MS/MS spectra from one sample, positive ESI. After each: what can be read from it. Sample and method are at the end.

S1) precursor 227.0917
167.0705[49] C9H11O3+ (C2H4O2 lost)
163.1118[1]
149.0599[100] C9H9O2+ (C2H6O3 lost)
137.0599[2]
123.0441[18] C7H7O2+ (C4H8O3 lost)
121.0649[13] C8H9O+ (C3H6O4 lost)
109.0649[2]
109.0286[1]
103.0391[3]
95.0492[9] C6H7O+ (C5H8O4 lost)
91.0543[1]
C11H15O5+; most likely C11H14O5 as [M+H]+. No structure assigned. RT 352 s.

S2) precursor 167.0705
167.0704[7] precursor
149.0958[5]
149.0600[100] C9H9O2+ (H2O lost)
139.1119[3]
137.0600[2] C8H9O2+ (CH2O lost)
135.0806[6]
125.0962[1]
125.0597[1] C7H9O2+ (C2H2O lost)
124.0521[2]
123.1169[2]
123.0442[36] C7H7O2+ (C2H4O lost)
121.1013[9]
121.0650[50] C8H9O+ (CH2O2 lost)
109.0650[5] C7H9O+ (C2H2O2 lost)
109.0286[3] C6H5O2+ (C3H6O lost)
108.0573[2]
107.0857[4]
107.0492[1] C7H7O+ (C2H4O2 lost)
105.0450[2]
102.9704[2]
95.0493[38] C6H7O+ (C3H4O2 lost)
93.0700[3] C7H9+ (C2H2O3 lost)
91.0544[4]
84.9599[14]
81.0701[2] C6H9+ (C3H2O3 lost)
79.0545[2] C6H7+ (C3H4O3 lost)
77.0387[1]
Level 3: related to the [M+H-H2O]+ ion of 3,4-dihydroxyphenylglycol, OCC(O)c1ccc(O)c(O)c1, with +CH2 (+14.0157 Da). (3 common, 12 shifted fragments) That gives C9H11O3+. The scaffold is a hypothesis. Possibly an in-source product of S1. RT 352 s.

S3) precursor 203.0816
203.0820[41] precursor
175.0869[100] C10H11N2O+ (CO lost)
161.0962[1]
159.0920[37] C10H11N2+ (CO2 lost)
157.1015[2]
157.0763[10] C10H9N2+ (CH2O2 lost)
143.0856[1]
C11H11N2O2+; most likely C11H10N2O2 as [M+H]+. No structure assigned. RT 353 s.
Candidates for C11H10N2O2 [M+H]+, with the chance of each: 6,7-dimethylquinoxaline-2-carboxylic acid, Cc1cc2ncc(C(=O)O)nc2cc1C: 0.29; none of these: 0.71

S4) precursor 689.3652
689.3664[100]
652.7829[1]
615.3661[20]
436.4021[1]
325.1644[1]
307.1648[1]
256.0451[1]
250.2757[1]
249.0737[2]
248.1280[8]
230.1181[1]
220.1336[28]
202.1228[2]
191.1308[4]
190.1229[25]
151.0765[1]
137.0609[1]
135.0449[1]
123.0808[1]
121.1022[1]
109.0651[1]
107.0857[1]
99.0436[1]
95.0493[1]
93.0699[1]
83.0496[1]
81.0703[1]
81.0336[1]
No annotation. RT 353 s.

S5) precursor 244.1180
227.0917[14] C11H15O5+ (NH3 lost)
167.0704[100] C9H11O3+ (C2H7NO2 lost)
149.0599[65] C9H9O2+ (C2H9NO3 lost)
137.0598[1]
123.0441[8] C7H7O2+ (C4H11NO3 lost)
121.0649[4]
103.0390[2]
95.0492[3]
Ion formula C11H18NO5+; adduct and structure open. RT 353 s.

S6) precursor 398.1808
398.1818[25] precursor
381.1993[24]
381.1530[78]
380.1766[17]
363.1814[59]
363.1439[100] C19H23O7+ (H2O + NH3 lost)
349.1288[39] C18H21O7+ (CH7NO lost)
345.1703[41]
345.1333[54] C19H21O6+ (2 H2O + NH3 lost)
335.1494[49] C18H23O6+ (CH5NO2 lost)
331.1180[23] C18H19O6+ (CH9NO2 lost)
327.1589[20]
321.1350[23] C17H21O6+ (C2H7NO2 lost)
317.1747[33]
317.1383[53] C18H21O5+ (CH7NO3 lost)
303.1589[21] C18H23O4+ (CH5NO4 lost)
303.1221[28] C17H19O5+ (C2H9NO3 lost)
299.1635[20]
299.1273[23] C18H19O4+ (CH9NO4 lost)
289.1429[29] C17H21O4+ (C2H7NO4 lost)
285.1120[27] C17H17O4+ (C2H11NO4 lost)
275.1275[20] C16H19O4+ (C3H9NO4 lost)
271.1326[25] C17H19O3+ (C2H9NO5 lost)
257.1171[23] C16H17O3+ (C3H11NO5 lost)
229.1229[22] C15H17O2+ (C4H11NO6 lost)
217.1222[18] C14H17O2+ (C5H11NO6 lost)
215.1071[17] C14H15O2+ (C5H13NO6 lost)
135.0810[18] C9H11O+
C19H28NO8+; most likely C19H24O8 as [M+NH4]+. No structure assigned. RT 354 s.

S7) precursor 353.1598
353.1595[100] precursor
335.1493[78] C18H23O6+ (H2O lost)
317.1751[32]
317.1385[60] C18H21O5+ (2 H2O lost)
307.1540[63] C17H23O5+ (CH2O2 lost)
293.1384[30] C16H21O5+ (C2H4O2 lost)
289.1433[81] C17H21O4+ (CH2O2 + H2O lost)
275.1281[46] C16H19O4+ (C2H6O3 lost)
271.1328[45] C17H19O3+ (CH6O4 lost)
261.1487[46] C16H21O3+ (C2H4O4 lost)
261.1126[31] C15H17O4+ (C3H8O3 lost)
257.1177[39] C16H17O3+ (C2H8O4 lost)
247.1328[29] C15H19O3+ (C3H6O4 lost)
243.1378[47] C16H19O2+ (C2H6O5 lost)
233.1169[26] C14H17O3+ (C4H8O4 lost)
229.1227[53] C15H17O2+ (C3H8O5 lost)
215.1071[41] C14H15O2+ (C4H10O5 lost)
203.1067[28] C13H15O2+ (C5H10O5 lost)
201.1277[34] C14H17O+ (C4H8O6 lost)
201.0913[29] C13H13O2+ (C5H12O5 lost)
189.0913[29] C12H13O2+ (C6H12O5 lost)
187.1119[35] C13H15O+ (C5H10O6 lost)
173.0964[40] C12H13O+ (C6H12O6 lost)
161.0965[28] C11H13O+ (C7H12O6 lost)
159.1172[33] C12H15+ (C6H10O7 lost)
157.1015[29] C12H13+ (C6H12O7 lost)
145.1013[29] C11H13+
119.0857[27] C9H11+
C18H25O7+; most likely C18H24O7 as [M+H]+. No structure assigned. RT 356 s.

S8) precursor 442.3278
442.3279[35] precursor
425.1833[2]
424.3188[11] C23H42N3O4+ (H2O lost)
407.1723[6]
393.1573[3]
389.1585[5]
379.1786[3]
365.1620[2]
361.1650[3]
358.2706[9] C18H36N3O4+ (C5H8O lost)
343.1539[3]
341.2441[30] C18H33N2O4+ (C5H11NO lost)
340.2599[9] C18H34N3O3+ (C5H10O2 lost)
329.1389[2]
311.2327[5] C17H31N2O3+ (C6H13NO2 lost)
310.2489[3]
245.1860[13] C12H25N2O3+ (C11H19NO2 lost)
228.1597[37] C12H22NO3+
227.1758[10] C12H23N2O2+
209.1652[6] C12H21N2O+
198.1494[3]
197.1653[4]
187.1331[4]
132.1019[3]
115.0754[3]
114.0915[100] C6H12NO+
113.1073[2]
96.0810[4]
C23H44N3O5+; most likely C23H43N3O5 as [M+H]+. No structure assigned. Class: Fatty Acyls. RT 357 s.

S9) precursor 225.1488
225.1485[33] precursor
207.1383[100] C13H19O2+ (H2O lost)
207.1036[13]
193.0862[9]
189.1273[7] C13H17O+ (2 H2O lost)
179.1069[18] C11H15O2+ (C2H6O lost)
167.1069[10] C10H15O2+ (C3H6O lost)
165.0913[30] C10H13O2+ (C3H8O lost)
161.0966[9] C11H13O+ (C2H8O2 lost)
151.0756[18] C9H11O2+ (C4H10O lost)
149.0963[13] C10H13O+ (C3H8O2 lost)
147.0807[8] C10H11O+ (C3H10O2 lost)
141.0912[14] C8H13O2+ (C5H8O lost)
137.0963[13] C9H13O+ (C4H8O2 lost)
137.0598[6] C8H9O2+ (C5H12O lost)
133.1013[7] C10H13+ (C3H8O3 lost)
125.0962[7] C8H13O+ (C5H8O2 lost)
123.1170[53] C9H15+ (C4H6O3 lost)
123.0806[17] C8H11O+ (C5H10O2 lost)
121.1014[14] C9H13+ (C4H8O3 lost)
119.0857[13] C9H11+ (C4H10O3 lost)
109.1014[8] C8H13+ (C5H8O3 lost)
109.0650[10] C7H9O+ (C6H12O2 lost)
107.0856[13] C8H11+ (C5H10O3 lost)
105.0701[7] C8H9+ (C5H12O3 lost)
95.0857[9] C7H11+ (C6H10O3 lost)
85.0286[78] C4H5O2+ (C9H16O lost)
81.0702[6] C6H9+ (C7H12O3 lost)
Ion formula C13H21O3+; adduct and structure open. RT 358 s.

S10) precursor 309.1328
309.1320[100] precursor
291.1591[45]
291.1230[59] C16H19O5+ (H2O lost)
277.1075[23] C15H17O5+ (CH4O lost)
273.1483[31]
273.1124[29] C16H17O4+ (2 H2O lost)
263.1279[51] C15H19O4+ (CH2O2 lost)
249.1106[31]
245.1539[33]
245.1175[48] C15H17O3+ (CH2O2 + H2O lost)
231.1381[25] C15H19O2+ (CH2O4 lost)
231.1016[43] C14H15O3+ (C2H6O3 lost)
217.1226[48] C14H17O2+ (C2H4O4 lost)
217.0865[26] C13H13O3+ (C3H8O3 lost)
203.1066[47] C13H15O2+ (C3H6O4 lost)
199.1118[23] C14H15O+ (C2H6O5 lost)
189.1279[24] C13H17O+ (C3H4O5 lost)
189.0911[33] C12H13O2+ (C4H8O4 lost)
185.0956[22] C13H13O+ (C3H8O5 lost)
175.1120[31] C12H15O+ (C4H6O5 lost)
175.0755[22] C11H11O2+ (C5H10O4 lost)
171.1172[22] C13H15+ (C3H6O6 lost)
161.0963[31] C11H13O+ (C5H8O5 lost)
159.1170[26] C12H15+ (C4H6O6 lost)
157.1015[26] C12H13+ (C4H8O6 lost)
145.1014[23] C11H13+ (C5H8O6 lost)
133.1010[24] C10H13+ (C6H8O6 lost)
131.0856[20] C10H11+ (C6H10O6 lost)
C16H21O6+; most likely C16H20O6 as [M+H]+. No structure assigned. RT 360 s.

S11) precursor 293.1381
293.1382[100] precursor
275.1643[23]
275.1284[57] C16H19O4+ (H2O lost)
257.1187[18] C16H17O3+ (2 H2O lost)
247.1328[49] C15H19O3+ (CH2O2 lost)
233.1167[31] C14H17O3+ (C2H4O2 lost)
229.1225[38] C15H17O2+ (CH2O2 + H2O lost)
219.1380[15] C14H19O2+ (C2H2O3 lost)
215.1073[26] C14H15O2+ (C2H6O3 lost)
205.1224[22] C13H17O2+ (C3H4O3 lost)
201.1281[23] C14H17O+ (C2H4O4 lost)
201.0909[20] C13H13O2+ (C3H8O3 lost)
191.1065[16] C12H15O2+ (C4H6O3 lost)
187.1119[38] C13H15O+ (C3H6O4 lost)
187.0758[16] C12H11O2+ (C4H10O3 lost)
173.1332[15] C13H17+ (C3H4O5 lost)
173.0963[27] C12H13O+ (C4H8O4 lost)
171.1169[16] C13H15+ (C3H6O5 lost)
161.0964[18] C11H13O+ (C5H8O4 lost)
159.1170[27] C12H15+ (C4H6O5 lost)
159.0807[20] C11H11O+ (C5H10O4 lost)
157.1015[19] C12H13+ (C4H8O5 lost)
145.1013[22] C11H13+ (C5H8O5 lost)
143.0858[14] C11H11+ (C5H10O5 lost)
135.0806[14] C9H11O+ (C7H10O4 lost)
133.1014[15] C10H13+ (C6H8O5 lost)
119.0855[18] C9H11+ (C7H10O5 lost)
105.0699[15] C8H9+ (C8H12O5 lost)
Ion formula C16H21O5+; adduct and structure open. RT 361 s.

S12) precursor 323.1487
323.1487[100] precursor
305.1747[33]
305.1383[78] C17H21O5+ (H2O lost)
287.1638[36]
287.1277[36] C17H19O4+ (2 H2O lost)
277.1435[49] C16H21O4+ (CH2O2 lost)
263.1283[25] C15H19O4+ (C2H4O2 lost)
259.1689[22]
259.1330[68] C16H19O3+ (CH2O2 + H2O lost)
245.1171[42] C15H17O3+ (C2H6O3 lost)
231.1382[43] C15H19O2+ (C2H4O4 lost)
227.1071[25] C15H15O2+ (C2H8O4 lost)
217.1228[36] C14H17O2+ (C3H6O4 lost)
213.1275[24] C15H17O+ (C2H6O5 lost)
203.1070[28] C13H15O2+ (C4H8O4 lost)
199.1119[30] C14H15O+ (C3H8O5 lost)
189.1275[22] C13H17O+ (C4H6O5 lost)
189.0914[24] C12H13O2+ (C5H10O4 lost)
185.0966[24] C13H13O+ (C4H10O5 lost)
175.1119[29] C12H15O+ (C5H8O5 lost)
173.1328[22] C13H17+ (C4H6O6 lost)
173.0967[23] C12H13O+ (C5H10O5 lost)
171.1170[30] C13H15+ (C4H8O6 lost)
161.0963[26] C11H13O+ (C6H10O5 lost)
159.1169[23] C12H15+ (C5H8O6 lost)
157.1015[28] C12H13+ (C5H10O6 lost)
145.1015[26] C11H13+ (C6H10O6 lost)
119.0858[25] C9H11+
C17H23O6+; most likely C17H22O6 as [M+H]+. No structure assigned. RT 362 s.

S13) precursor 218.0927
218.0935[100] precursor
204.0771[77] C10H10N3O2+ (CH2 lost)
201.1120[4]
200.1066[1]
190.0864[3]
183.1023[1]
160.0872[10] C9H10N3+ (C2H2O2 lost)
158.0715[96] C9H8N3+ (C2H4O2 lost)
148.0759[1]
141.0911[10]
130.0652[10] C9H8N+ (C2H4N2O2 lost)
123.0808[2]
121.0649[5] C8H9O+ (C3H3N3O lost)
113.0962[5]
104.0495[4]
103.0543[36] C8H7+ (C3H5N3O2 lost)
95.0855[2]
95.0492[4]
93.0701[4] C7H9+ (C4H3N3O2 lost)
79.0542[1]
C11H12N3O2+; most likely C11H11N3O2 as [M+H]+. No structure assigned. Class: Diazanaphthalenes. RT 363 s.
Candidates for C11H11N3O2 [M+H]+, with the chance of each: COC(=O)c1nnc2cc(C)c(C)cc2n1 (in silico): 0.14; none of these: 0.86

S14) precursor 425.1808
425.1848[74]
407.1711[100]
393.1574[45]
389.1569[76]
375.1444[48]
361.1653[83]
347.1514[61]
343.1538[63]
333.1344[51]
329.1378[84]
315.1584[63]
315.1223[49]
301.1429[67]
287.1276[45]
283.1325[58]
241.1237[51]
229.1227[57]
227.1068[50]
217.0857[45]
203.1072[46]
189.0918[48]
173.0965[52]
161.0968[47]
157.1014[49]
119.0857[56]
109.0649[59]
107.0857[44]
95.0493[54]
Unknown. RT 363 s.

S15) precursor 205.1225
205.1223[100] precursor
187.1117[17] C13H15O+ (H2O lost)
187.0755[9]
177.1277[7] C12H17O+ (CO lost)
177.0919[7] C11H13O2+ (C2H4 lost)
173.0966[4] C12H13O+ (CH4O lost)
163.1120[14] C11H15O+ (C2H2O lost)
163.0756[5] C10H11O2+ (C3H6 lost)
161.0964[5] C11H13O+ (C2H4O lost)
159.1172[31] C12H15+ (CH2O2 lost)
159.0808[11] C11H11O+ (C2H6O lost)
149.0601[5] C9H9O2+ (C4H8 lost)
147.0802[4] C10H11O+ (C3H6O lost)
145.1014[23] C11H13+ (C2H4O2 lost)
145.0649[8] C10H9O+ (C3H8O lost)
138.0187[18]
135.1169[5] C10H15+ (C3H2O2 lost)
135.0808[5] C9H11O+ (C4H6O lost)
133.1014[3] C10H13+ (C3H4O2 lost)
131.0857[13] C10H11+ (C3H6O2 lost)
121.1014[5] C9H13+ (C4H4O2 lost)
121.0647[5] C8H9O+ (C5H8O lost)
119.0857[7] C9H11+ (C4H6O2 lost)
117.0701[7] C9H9+ (C4H8O2 lost)
107.0859[5] C8H11+ (C5H6O2 lost)
105.0701[14] C8H9+ (C5H8O2 lost)
93.0700[4] C7H9+ (C6H8O2 lost)
91.0545[5] C7H7+ (C6H10O2 lost)
Ion formula C13H17O2+; adduct and structure open. Possibly an in-source product of S11. RT 364 s.

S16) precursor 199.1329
199.1330[4] precursor
181.1225[42] C11H17O2+ (H2O lost)
163.1120[45] C11H15O+ (2 H2O lost)
153.1278[2]
145.1014[35] C11H13+ (3 H2O lost)
139.1119[28] C9H15O+ (C2H4O2 lost)
139.0758[3]
135.1170[20] C10H15+ (CH2O2 + H2O lost)
135.0808[2]
123.0806[30] C8H11O+ (C3H8O2 lost)
121.1013[100] C9H13+ (C2H6O3 lost)
121.0653[3]
119.0857[48] C9H11+ (C2H8O3 lost)
111.1170[2]
111.0806[3]
109.0649[3]
107.0857[7] C8H11+ (C3H8O3 lost)
105.0700[13] C8H9+ (C3H10O3 lost)
99.0442[3]
97.0650[25] C6H9O+ (C5H10O2 lost)
95.0857[7] C7H11+ (C4H8O3 lost)
95.0493[2]
93.0700[17] C7H9+ (C4H10O3 lost)
91.0543[4] C7H7+ (C4H12O3 lost)
85.0650[3]
83.0494[3]
81.0701[5] C6H9+ (C5H10O3 lost)
79.0545[9] C6H7+ (C5H12O3 lost)
C11H19O3+; most likely C11H18O3 as [M+H]+. No structure assigned. RT 365 s.

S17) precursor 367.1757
367.1755[93] precursor
349.1652[100] C19H25O6+ (H2O lost)
349.1279[52]
331.1540[87] C19H23O5+ (2 H2O lost)
321.1701[51] C18H25O5+ (CH2O2 lost)
321.1333[39] C17H21O6+ (C2H6O lost)
313.1437[39] C19H21O4+ (3 H2O lost)
307.1557[37] C17H23O5+ (C2H4O2 lost)
303.1586[92] C18H23O4+ (CH2O2 + H2O lost)
303.1230[41] C17H19O5+ (C2H8O2 lost)
289.1430[59] C17H21O4+ (C2H6O3 lost)
289.1075[45] C16H17O5+ (C3H10O2 lost)
285.1484[61] C18H21O3+ (CH6O4 lost)
275.1282[46] C16H19O4+ (C3H8O3 lost)
271.1329[46] C17H19O3+ (C2H8O4 lost)
261.1467[37]
261.1123[45] C15H17O4+ (C4H10O3 lost)
257.1539[50] C17H21O2+ (C2H6O5 lost)
243.1381[57] C16H19O2+ (C3H8O5 lost)
243.1016[37]
229.1226[47] C15H17O2+ (C4H10O5 lost)
217.1226[36] C14H17O2+ (C5H10O5 lost)
215.1072[42] C14H15O2+ (C5H12O5 lost)
203.1068[38] C13H15O2+ (C6H12O5 lost)
201.0914[45] C13H13O2+ (C6H14O5 lost)
173.0965[41] C12H13O+ (C7H14O6 lost)
171.1167[39] C13H15+ (C6H12O7 lost)
109.0649[36] C7H9O+
Ion formula C19H27O7+; adduct and structure open. RT 366 s.

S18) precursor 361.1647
361.1652[100] precursor
343.1931[13]
343.1552[49] C20H23O5+ (H2O lost)
343.1183[12]
325.1432[21] C20H21O4+ (2 H2O lost)
315.1589[40] C19H23O4+ (CH2O2 lost)
315.1216[13]
301.1442[14] C18H21O4+ (C2H4O2 lost)
297.1845[12]
297.1481[33] C19H21O3+ (CH2O2 + H2O lost)
283.1320[14]
269.1536[26] C18H21O2+ (C2H4O4 lost)
255.1382[22] C17H19O2+ (C3H6O4 lost)
241.1232[15] C16H17O2+ (C4H8O4 lost)
237.1276[13] C17H17O+ (C3H8O5 lost)
227.1431[13] C16H19O+ (C4H6O5 lost)
227.1070[17] C15H15O2+ (C5H10O4 lost)
221.1165[20]
211.1129[14] C15H15O+ (C5H10O5 lost)
197.1324[12] C15H17+ (C5H8O6 lost)
195.1179[13] C15H15+ (C5H10O6 lost)
187.1121[13] C13H15O+ (C7H10O5 lost)
183.1164[11] C14H15+ (C6H10O6 lost)
157.1012[13] C12H13+
121.0649[13] C8H9O+
119.0858[12] C9H11+
107.0855[12] C8H11+
95.0492[12] C6H7O+
Ion formula C20H25O6+; adduct and structure open. RT 369 s.

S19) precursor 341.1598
323.1496[100] C17H23O6+ (H2O lost)
309.1338[50] C16H21O6+ (CH4O lost)
305.1382[79] C17H21O5+ (2 H2O lost)
291.1229[81] C16H19O5+ (CH6O2 lost)
277.1435[87] C16H21O4+ (CH2O2 + H2O lost)
263.1266[94]
259.1331[71] C16H19O3+ (CH6O4 lost)
245.1177[84] C15H17O3+ (C2H8O4 lost)
231.1381[65] C15H19O2+ (C2H6O5 lost)
231.1016[67] C14H15O3+ (C3H10O4 lost)
217.1226[91] C14H17O2+ (C3H8O5 lost)
217.0872[53]
203.1069[90] C13H15O2+ (C4H10O5 lost)
199.1121[57] C14H15O+ (C3H10O6 lost)
191.1071[51] C12H15O2+ (C5H10O5 lost)
189.0911[63] C12H13O2+ (C5H12O5 lost)
177.0910[49] C11H13O2+ (C6H12O5 lost)
175.1122[54] C12H15O+ (C5H10O6 lost)
175.0758[60] C11H11O2+ (C6H14O5 lost)
173.0961[56] C12H13O+ (C5H12O6 lost)
161.0964[68] C11H13O+ (C6H12O6 lost)
157.1017[50] C12H13+ (C5H12O7 lost)
149.0964[54] C10H13O+ (C7H12O6 lost)
147.0807[52] C10H11O+ (C7H14O6 lost)
123.0805[56] C8H11O+
119.0856[50] C9H11+
107.0858[60] C8H11+
105.0700[51] C8H9+
C17H25O7+; most likely C17H24O7 as [M+H]+. No structure assigned. RT 369 s.

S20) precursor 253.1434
253.1432[98] precursor
235.1330[100] C14H19O3+ (H2O lost)
235.0979[20]
221.1165[20]
217.1227[43] C14H17O2+ (2 H2O lost)
207.1381[56] C13H19O2+ (CH2O2 lost)
207.1016[26] C12H15O3+ (C2H6O lost)
193.1223[43] C12H17O2+ (C2H4O2 lost)
193.0860[56] C11H13O3+ (C3H8O lost)
189.1275[37] C13H17O+ (CH2O2 + H2O lost)
175.1120[42] C12H15O+ (C2H6O3 lost)
175.0757[21] C11H11O2+ (C3H10O2 lost)
165.0913[22] C10H13O2+ (C4H8O2 lost)
161.0963[25] C11H13O+ (C3H8O3 lost)
151.0757[25] C9H11O2+ (C5H10O2 lost)
149.0963[22] C10H13O+ (C4H8O3 lost)
147.1167[24] C11H15+ (C3H6O4 lost)
147.0806[29] C10H11O+ (C4H10O3 lost)
135.0805[21] C9H11O+ (C5H10O3 lost)
133.1013[26] C10H13+ (C4H8O4 lost)
123.0805[41] C8H11O+ (C6H10O3 lost)
121.1012[20] C9H13+ (C5H8O4 lost)
119.0856[26] C9H11+ (C5H10O4 lost)
113.0598[85] C6H9O2+ (C8H12O2 lost)
109.0650[20] C7H9O+ (C7H12O3 lost)
107.0856[20] C8H11+ (C6H10O4 lost)
105.0700[20] C8H9+ (C6H12O4 lost)
97.0649[20] C6H9O+ (C8H12O3 lost)
Ion formula C14H21O4+; adduct and structure open. RT 369 s.

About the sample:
Source given for the study: environmental samples
MS platform: Q-Exactive
Preparation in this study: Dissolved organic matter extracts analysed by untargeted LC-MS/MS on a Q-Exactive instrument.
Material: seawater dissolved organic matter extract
Method: Q-Exactive LC-MS/MS
Title: DOM Scripps Pier - 02162016
